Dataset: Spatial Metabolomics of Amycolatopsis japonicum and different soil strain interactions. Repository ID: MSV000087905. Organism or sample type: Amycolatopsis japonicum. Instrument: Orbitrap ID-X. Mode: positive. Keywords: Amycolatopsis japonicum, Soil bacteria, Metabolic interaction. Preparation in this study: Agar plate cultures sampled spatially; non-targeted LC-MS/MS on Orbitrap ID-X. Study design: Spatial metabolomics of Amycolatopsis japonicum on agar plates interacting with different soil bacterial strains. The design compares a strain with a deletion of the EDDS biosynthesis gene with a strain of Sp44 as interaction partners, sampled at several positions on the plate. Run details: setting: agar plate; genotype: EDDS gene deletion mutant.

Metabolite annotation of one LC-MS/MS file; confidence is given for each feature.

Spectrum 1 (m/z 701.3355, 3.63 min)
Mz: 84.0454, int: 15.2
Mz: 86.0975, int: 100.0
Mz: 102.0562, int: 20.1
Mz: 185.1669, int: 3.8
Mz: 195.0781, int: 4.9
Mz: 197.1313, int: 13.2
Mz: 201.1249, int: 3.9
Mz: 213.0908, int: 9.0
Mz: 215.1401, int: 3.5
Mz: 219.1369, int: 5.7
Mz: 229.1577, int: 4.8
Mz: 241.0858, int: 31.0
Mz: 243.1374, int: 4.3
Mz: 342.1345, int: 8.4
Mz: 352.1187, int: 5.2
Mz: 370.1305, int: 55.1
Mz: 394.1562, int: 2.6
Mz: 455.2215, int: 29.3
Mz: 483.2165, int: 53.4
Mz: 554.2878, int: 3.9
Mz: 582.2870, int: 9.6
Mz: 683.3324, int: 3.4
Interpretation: No confident match or formula.

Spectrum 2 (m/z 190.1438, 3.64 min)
Mz: 56.0493, int: 75.2, assignment: C3H6N+
Mz: 58.0650, int: 100.0, assignment: C3H8N+
Mz: 63.9277, int: 4.4
Mz: 69.0697, int: 11.6, assignment: C5H9+
Mz: 72.9369, int: 9.9
Mz: 74.0234, int: 22.0, assignment: C2H4NO2+
Mz: 74.0598, int: 35.2, assignment: C3H8NO+
Mz: 84.0440, int: 5.8, assignment: C4H6NO+
Mz: 90.9474, int: 9.5
Mz: 102.0548, int: 43.8, assignment: C4H8NO2+
Mz: 118.0651, int: 11.2
Mz: 120.0805, int: 29.5, assignment: C8H10N+
Mz: 130.0649, int: 24.7
Mz: 130.9658, int: 8.9
Mz: 138.9859, int: 6.1
Mz: 144.0809, int: 19.1
Mz: 144.1379, int: 8.0, assignment: C8H18NO+
Mz: 148.9762, int: 8.2
Interpretation: Ion C9H20NO3+, likely [M+H]+ of C9H19NO3; structure open. Likely class: Carboxylic acids and derivatives. Estimated probability 1.00.
Chance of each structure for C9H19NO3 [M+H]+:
  2-amino-4-(3-methylbutoxy)butanoic acid, CC(C)CCOCCC(N)C(=O)O (21%)
  2-amino-4-pentoxybutanoic acid, CCCCCOCCC(N)C(=O)O (3%)
  not listed (76%)

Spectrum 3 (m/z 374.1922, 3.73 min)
Mz: 69.0699, int: 2.3
Mz: 70.0648, int: 2.4
Mz: 84.0442, int: 20.9, assignment: C4H6NO+
Mz: 86.0599, int: 7.0, assignment: C4H8NO+
Mz: 86.0963, int: 100.0, assignment: C5H12N+
Mz: 102.0548, int: 10.2, assignment: C4H8NO2+
Mz: 114.0550, int: 3.9
Mz: 129.0659, int: 11.2, assignment: C5H9N2O2+
Mz: 130.0498, int: 7.5, assignment: C5H8NO3+
Mz: 132.1019, int: 46.5, assignment: C6H14NO2+
Mz: 142.0499, int: 2.7
Mz: 152.1073, int: 4.5, assignment: C9H14NO+
Mz: 170.1177, int: 6.3, assignment: C9H16NO2+
Mz: 197.1286, int: 20.7, assignment: C10H17N2O2+
Mz: 198.1128, int: 14.0, assignment: C10H16NO3+
Mz: 201.0883, int: 2.5
Mz: 215.1396, int: 31.0, assignment: C10H19N2O3+
Mz: 225.1230, int: 2.1
Mz: 243.1346, int: 4.5, assignment: C11H19N2O4+
Mz: 244.1183, int: 6.5, assignment: C11H18NO5+
Mz: 261.1452, int: 14.6
Mz: 337.2091, int: 2.0
Interpretation: Ion C16H28N3O7+, likely [M+H]+ of C16H27N3O7; structure open. Estimated probability 0.97.

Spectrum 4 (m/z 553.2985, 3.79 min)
Mz: 72.0810, int: 22.3, assignment: C4H10N+
Mz: 133.0609, int: 7.5, assignment: C4H9N2O3+
Mz: 213.0884, int: 10.0, assignment: C10H9N6+
Mz: 230.1154, int: 100.0
Interpretation: Ion formula C25H41N6O8+; adduct and structure open. Estimated probability 1.00.

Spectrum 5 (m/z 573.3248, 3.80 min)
Mz: 84.0798, int: 2.8
Mz: 86.0963, int: 3.6
Mz: 129.1017, int: 9.1, assignment: C6H13N2O+
Mz: 171.0762, int: 8.4, assignment: C7H11N2O3+
Mz: 228.0978, int: 30.0, assignment: C9H14N3O4+
Mz: 229.1545, int: 100.0, assignment: C11H21N2O3+
Mz: 246.1078, int: 6.7, assignment: C9H16N3O5+
Mz: 277.7899, int: 3.8
Mz: 305.9579, int: 3.8
Mz: 317.1830, int: 15.4
Mz: 345.1779, int: 6.9
Interpretation: Ion C25H45N6O9+, likely [M+H]+ of C25H44N6O9; structure open. Likely class: Polypeptides. Estimated probability 0.96.

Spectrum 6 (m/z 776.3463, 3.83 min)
Mz: 86.0960, int: 3.6
Mz: 94.0453, int: 1.9
Mz: 136.0757, int: 27.0, assignment: C8H10NO+
Mz: 159.0762, int: 20.6, assignment: C6H11N2O3+
Mz: 160.1795, int: 2.7
Mz: 197.1284, int: 20.5, assignment: C10H17N2O2+
Mz: 199.0485, int: 3.0
Mz: 202.7654, int: 3.9
Mz: 203.1025, int: 100.0, assignment: C8H15N2O4+
Mz: 223.1438, int: 5.6, assignment: C12H19N2O2+
Mz: 225.1234, int: 13.1, assignment: C11H17N2O3+
Mz: 340.1497, int: 12.8, assignment: C15H22N3O6+
Mz: 348.1510, int: 4.2, assignment: C12H22N5O7+
Mz: 365.1802, int: 6.5
Mz: 366.1669, int: 12.6, assignment: C18H20N7O2+
Mz: 383.1928, int: 20.9, assignment: C17H27N4O6+
Mz: 411.1882, int: 83.3
Mz: 546.2540, int: 6.4
Mz: 574.2500, int: 9.7
Interpretation: Ion C35H50N7O13+, likely [M+H]+ of C35H49N7O13; structure open. Likely class: Polypeptides. Estimated probability 0.97.

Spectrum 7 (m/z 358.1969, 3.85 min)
Mz: 70.0649, int: 35.8, assignment: C4H8N+
Mz: 84.0441, int: 4.0, assignment: C4H6NO+
Mz: 86.0962, int: 96.8, assignment: C5H12N+
Mz: 116.0705, int: 100.0, assignment: C5H10NO2+
Mz: 196.2328, int: 3.0
Mz: 229.1535, int: 4.0, assignment: C11H21N2O3+
Interpretation: Ion C16H28N3O6+, likely [M+H]+ of C16H27N3O6; structure open. Likely class: Carboxylic acids and derivatives. Estimated probability 0.97.
Chance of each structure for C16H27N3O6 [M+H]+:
  CCC(C)C(NC(=O)C(CO)NC(C)=O)C(=O)N1CCCC1C(=O)O (in silico) (12%)
  not listed (88%)

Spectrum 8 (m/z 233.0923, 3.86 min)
Mz: 60.0442, int: 14.6, assignment: C2H6NO+
Mz: 86.0956, int: 2.1
Mz: 120.0442, int: 19.3, assignment: C7H6NO+
Mz: 126.1543, int: 2.1
Mz: 132.0439, int: 6.1, assignment: C8H6NO+
Mz: 146.0600, int: 100.0, assignment: C9H8NO+
Mz: 161.9142, int: 2.0
Mz: 173.0710, int: 3.5
Mz: 174.0550, int: 22.7, assignment: C10H8NO2+
Interpretation: Ion C12H13N2O3+, likely [M+H]+ of C12H12N2O3; structure open. Estimated probability 0.73.

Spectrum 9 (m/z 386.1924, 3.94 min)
Mz: 70.0649, int: 28.8, assignment: C4H8N+
Mz: 80.0059, int: 1.6
Mz: 86.0961, int: 80.4, assignment: C5H12N+
Mz: 88.0388, int: 5.7, assignment: C3H6NO2+
Mz: 116.0704, int: 100.0, assignment: C5H10NO2+
Mz: 130.0496, int: 2.0
Mz: 214.9852, int: 1.7
Mz: 225.1230, int: 2.4
Mz: 227.8747, int: 2.1
Mz: 229.1555, int: 3.8
Mz: 244.7316, int: 1.6
Mz: 360.4402, int: 1.9
Interpretation: Ion C17H28N3O7+, likely [M+H]+ of C17H27N3O7; structure open. Likely class: Carboxylic acids and derivatives. Estimated probability 0.97.

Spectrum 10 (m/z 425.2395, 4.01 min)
Mz: 70.0649, int: 73.1, assignment: C4H8N+
Mz: 72.0806, int: 9.5, assignment: C4H10N+
Mz: 84.0444, int: 4.3, assignment: C4H6NO+
Mz: 86.0964, int: 4.3, assignment: C5H12N+
Mz: 169.1333, int: 8.2, assignment: C9H17N2O+
Mz: 183.1126, int: 10.4, assignment: C9H15N2O2+
Mz: 215.1392, int: 100.0, assignment: C10H19N2O3+
Mz: 247.9937, int: 3.3
Interpretation: Ion C20H33N4O6+, likely [M+H]+ of C20H32N4O6; structure open. Likely class: Polypeptides. Estimated probability 0.98.
Chance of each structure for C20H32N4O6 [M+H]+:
  CC(C)C(NC(=O)C1CCCN1C(=O)C(NC(=O)C1CCC(=O)N1)C(C)C)C(=O)O (in silico) (16%)
  not listed (84%)

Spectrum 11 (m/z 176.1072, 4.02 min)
Mz: 55.0177, int: 5.8, assignment: C3H3O+
Mz: 56.0494, int: 3.1
Mz: 58.9948, int: 9.5
Mz: 60.0442, int: 19.2, assignment: C2H6NO+
Mz: 60.9244, int: 1.1
Mz: 73.0282, int: 5.4
Mz: 77.0053, int: 45.8
Mz: 84.0441, int: 7.4, assignment: C4H6NO+
Mz: 91.0539, int: 31.1, assignment: C7H7+
Mz: 101.0231, int: 9.3
Mz: 115.0541, int: 10.4, assignment: C9H7+
Mz: 117.0697, int: 100.0, assignment: C9H9+
Mz: 120.0812, int: 1.5
Mz: 134.0962, int: 10.6, assignment: C9H12N+
Mz: 158.0265, int: 1.6
Mz: 176.1069, int: 5.6, assignment: precursor
Interpretation: Ion formula C11H14NO+; adduct and structure open. Estimated probability 1.00.
Chance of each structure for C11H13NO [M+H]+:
  4-benzyl-2-methyl-4,5-dihydro-1,3-oxazole, CC1=NC(Cc2ccccc2)CO1 (12%)
  not listed (88%)

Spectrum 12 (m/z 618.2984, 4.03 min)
Mz: 84.0442, int: 13.1, assignment: C4H6NO+
Mz: 86.0962, int: 39.2, assignment: C5H12N+
Mz: 102.0547, int: 16.6, assignment: C4H8NO2+
Mz: 132.1017, int: 12.1, assignment: C6H14NO2+
Mz: 181.0611, int: 15.8, assignment: C8H9N2O3+
Mz: 185.0558, int: 3.3
Mz: 197.1278, int: 10.6, assignment: C10H17N2O2+
Mz: 199.0711, int: 11.5, assignment: C8H11N2O4+
Mz: 215.1388, int: 12.5, assignment: C10H19N2O3+
Mz: 217.0819, int: 87.8, assignment: C8H13N2O5+
Mz: 227.0667, int: 3.9
Mz: 241.0820, int: 6.1, assignment: C10H13N2O5+
Mz: 243.1336, int: 6.2, assignment: C11H19N2O4+
Mz: 245.0767, int: 95.4, assignment: C9H13N2O6+
Mz: 245.1855, int: 15.0, assignment: C12H25N2O3+
Mz: 296.0891, int: 4.4
Mz: 346.1234, int: 4.1, assignment: C13H20N3O8+
Mz: 356.1079, int: 12.0, assignment: C14H18N3O8+
Mz: 374.1190, int: 100.0, assignment: C14H20N3O9+
Mz: 459.2071, int: 6.5, assignment: C19H31N4O9+
Mz: 469.1918, int: 4.9, assignment: C20H29N4O9+
Mz: 487.2032, int: 11.1, assignment: C20H31N4O10+
Interpretation: Ion C26H44N5O12+, likely [M+H]+ of C26H43N5O12; structure open. Estimated probability 0.99.

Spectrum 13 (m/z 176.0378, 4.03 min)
Mz: 54.0271, int: 1.6
Mz: 55.0177, int: 8.6, assignment: C3H3O+
Mz: 56.0493, int: 2.1
Mz: 58.9948, int: 23.6, assignment: C2H3S+
Mz: 60.0441, int: 4.9, assignment: C2H6NO+
Mz: 69.9045, int: 1.8
Mz: 73.0281, int: 10.0, assignment: C3H5O2+
Mz: 76.0213, int: 2.0
Mz: 77.0053, int: 100.0, assignment: C2H5OS+
Mz: 84.0442, int: 17.8, assignment: C4H6NO+
Mz: 91.0539, int: 5.3
Mz: 100.0395, int: 2.2
Mz: 101.0232, int: 21.8, assignment: C4H5O3+
Mz: 112.0389, int: 4.5, assignment: C5H6NO2+
Mz: 115.0540, int: 2.8
Mz: 117.0697, int: 19.8
Mz: 134.0969, int: 2.5
Mz: 148.0751, int: 2.4
Mz: 158.0272, int: 2.9
Mz: 176.0370, int: 2.3, assignment: precursor
Interpretation: Ion formula C6H10NO3S+; adduct and structure open. Estimated probability 0.97.

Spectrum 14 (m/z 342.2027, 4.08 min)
Mz: 70.0649, int: 62.5, assignment: C4H8N+
Mz: 86.0962, int: 100.0, assignment: C5H12N+
Mz: 93.9022, int: 5.3
Mz: 116.0705, int: 82.1, assignment: C5H10NO2+
Mz: 183.1482, int: 4.8, assignment: C10H19N2O+
Mz: 229.1553, int: 17.3, assignment: C11H21N2O3+
Mz: 317.6953, int: 4.3
Interpretation: Ion C16H28N3O5+, likely [M+H]+ of C16H27N3O5; structure open. Estimated probability 0.98.

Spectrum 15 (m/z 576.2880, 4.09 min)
Mz: 86.0963, int: 28.9, assignment: C5H12N+
Mz: 103.0388, int: 5.2, assignment: C4H7O3+
Mz: 126.0556, int: 7.5, assignment: C6H8NO2+
Mz: 132.1019, int: 5.2, assignment: C6H14NO2+
Mz: 171.0762, int: 12.7, assignment: C7H11N2O3+
Mz: 183.1139, int: 6.2
Mz: 189.0869, int: 46.3, assignment: C7H13N2O4+
Mz: 199.0707, int: 5.6, assignment: C8H11N2O4+
Mz: 201.1236, int: 47.5, assignment: C9H17N2O3+
Mz: 217.0825, int: 51.8, assignment: C8H13N2O5+
Mz: 227.0677, int: 7.3
Mz: 229.1188, int: 15.4, assignment: C10H17N2O4+
Mz: 229.1568, int: 7.3
Mz: 245.0776, int: 5.9
Mz: 245.1857, int: 9.6, assignment: C12H25N2O3+
Mz: 314.0997, int: 7.1
Mz: 332.1096, int: 100.0
Mz: 332.1510, int: 7.5
Mz: 417.1997, int: 13.4, assignment: C19H31NO9+•
Mz: 423.1907, int: 4.9
Mz: 445.1933, int: 10.7, assignment: C18H29N4O9+
Mz: 536.2982, int: 5.5
Interpretation: Ion C24H42N5O11+, likely [M+H]+ of C24H41N5O11; structure open. Likely class: Polypeptides. Estimated probability 0.96.

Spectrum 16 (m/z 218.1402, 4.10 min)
Mz: 55.9344, int: 1.0
Mz: 69.0697, int: 25.0, assignment: C5H9+
Mz: 108.0555, int: 2.7
Mz: 123.0666, int: 1.4
Mz: 133.0510, int: 3.2
Mz: 135.0666, int: 1.1
Mz: 150.0774, int: 100.0, assignment: C6H8N5+
Mz: 162.0775, int: 37.4, assignment: C7H8N5+
Mz: 218.1414, int: 1.4, assignment: precursor
Interpretation: Ion C11H16N5+, likely [M+H]+ of C11H15N5; structure open. Estimated probability 0.97.
Chance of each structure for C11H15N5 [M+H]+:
  9-methyl-N-(3-methylbut-2-enyl)purin-6-amine, CC(C)=CCNc1ncnc2c1ncn2C (50%)
  CC(C)=CCNc1ncnc2c1cnn2C (7%)
  7-methyl-N-(3-methylbut-2-enyl)purin-6-amine, CC(C)=CCNc1ncnc2ncn(C)c12 (7%)
  not listed (36%)

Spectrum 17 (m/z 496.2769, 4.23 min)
Mz: 70.0649, int: 100.0, assignment: C4H8N+
Mz: 72.0809, int: 2.2
Mz: 84.0431, int: 2.0
Mz: 102.0656, int: 1.9
Mz: 115.0865, int: 3.2
Mz: 180.8971, int: 1.8
Mz: 183.0766, int: 7.9, assignment: C8H11N2O3+
Mz: 183.1495, int: 36.8, assignment: C10H19N2O+
Mz: 211.1444, int: 4.1, assignment: C11H19N2O2+
Mz: 238.1198, int: 2.7
Mz: 266.1140, int: 18.3, assignment: C12H16N3O4+
Mz: 351.2031, int: 55.8, assignment: C17H27N4O4+
Mz: 369.1199, int: 2.3
Mz: 379.1970, int: 3.0
Interpretation: Ion C23H38N5O7+, likely [M+H]+ of C23H37N5O7; structure open. Likely class: Polypeptides. Estimated probability 0.94.
Chance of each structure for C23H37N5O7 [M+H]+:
  CCC(C)C(NC(=O)C1CCCN1C(=O)CNC(=O)C1CCC(=O)N1)C(=O)NC(C(=O)O)C(C)C (in silico) (8%)
  CC(C)CC(NC(=O)C1CCCN1C(=O)CNC(=O)C1CCC(=O)N1)C(=O)NC(C(=O)O)C(C)C (in silico) (6%)
  not listed (86%)

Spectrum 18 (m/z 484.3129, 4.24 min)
Mz: 70.0647, int: 35.1, assignment: C4H8N+
Mz: 72.0804, int: 17.8, assignment: C4H10N+
Mz: 183.1488, int: 3.1
Mz: 227.8309, int: 2.5
Mz: 229.1547, int: 100.0, assignment: C11H21N2O3+
Mz: 353.9527, int: 3.0
Mz: 371.8739, int: 2.7
Interpretation: Ion C23H42N5O6+, likely [M+H]+ of C23H41N5O6; structure open. Likely class: Polypeptides. Estimated probability 0.95.

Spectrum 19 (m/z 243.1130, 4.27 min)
Mz: 68.0494, int: 11.0, assignment: C4H6N+
Mz: 70.0650, int: 19.1, assignment: C4H8N+
Mz: 77.0444, int: 2.7
Mz: 84.0443, int: 4.2, assignment: C4H6NO+
Mz: 84.0806, int: 3.4
Mz: 86.0334, int: 2.8
Mz: 86.0964, int: 5.1
Mz: 91.0541, int: 34.1, assignment: C7H7+
Mz: 103.0544, int: 10.4, assignment: C8H7+
Mz: 114.0549, int: 14.4, assignment: C5H8NO2+
Mz: 124.0626, int: 5.6
Mz: 151.0502, int: 6.7, assignment: C7H7N2O2+
Mz: 152.0579, int: 19.3, assignment: C7H8N2O2+•
Mz: 160.1120, int: 100.0, assignment: C11H14N+
Mz: 165.0646, int: 3.1
Mz: 170.0964, int: 30.2, assignment: C12H12N+
Mz: 187.1229, int: 98.8, assignment: C12H15N2+
Mz: 197.1074, int: 7.6, assignment: C13H13N2+
Mz: 215.1179, int: 23.5, assignment: C13H15N2O+
Mz: 222.9600, int: 2.7
Interpretation: Tentative composition C14H15N2O2+. Likely class: Carboxylic acids and derivatives. Estimated probability 0.72.

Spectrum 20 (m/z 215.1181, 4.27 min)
Mz: 68.0491, int: 17.5, assignment: C4H6N+
Mz: 69.0330, int: 2.8
Mz: 70.0648, int: 28.3, assignment: C4H8N+
Mz: 74.0959, int: 4.0
Mz: 91.0539, int: 67.9, assignment: C7H7+
Mz: 96.0440, int: 3.5
Mz: 103.0539, int: 21.1, assignment: C8H7+
Mz: 107.1426, int: 1.9
Mz: 114.0549, int: 13.3
Mz: 124.0628, int: 9.6
Mz: 132.0803, int: 5.4, assignment: C9H10N+
Mz: 143.0047, int: 1.9
Mz: 143.0851, int: 2.4
Mz: 160.1120, int: 100.0, assignment: C11H14N+
Mz: 170.0965, int: 22.1, assignment: C12H12N+
Mz: 187.1232, int: 52.1, assignment: C12H15N2+
Mz: 197.1075, int: 4.5, assignment: C13H13N2+
Mz: 215.1183, int: 9.1, assignment: precursor
Interpretation: Ion formula C13H15N2O+; adduct and structure open. Estimated probability 0.97. Co-elutes with 19, which gives this ion as a fragment: possibly formed in the source.
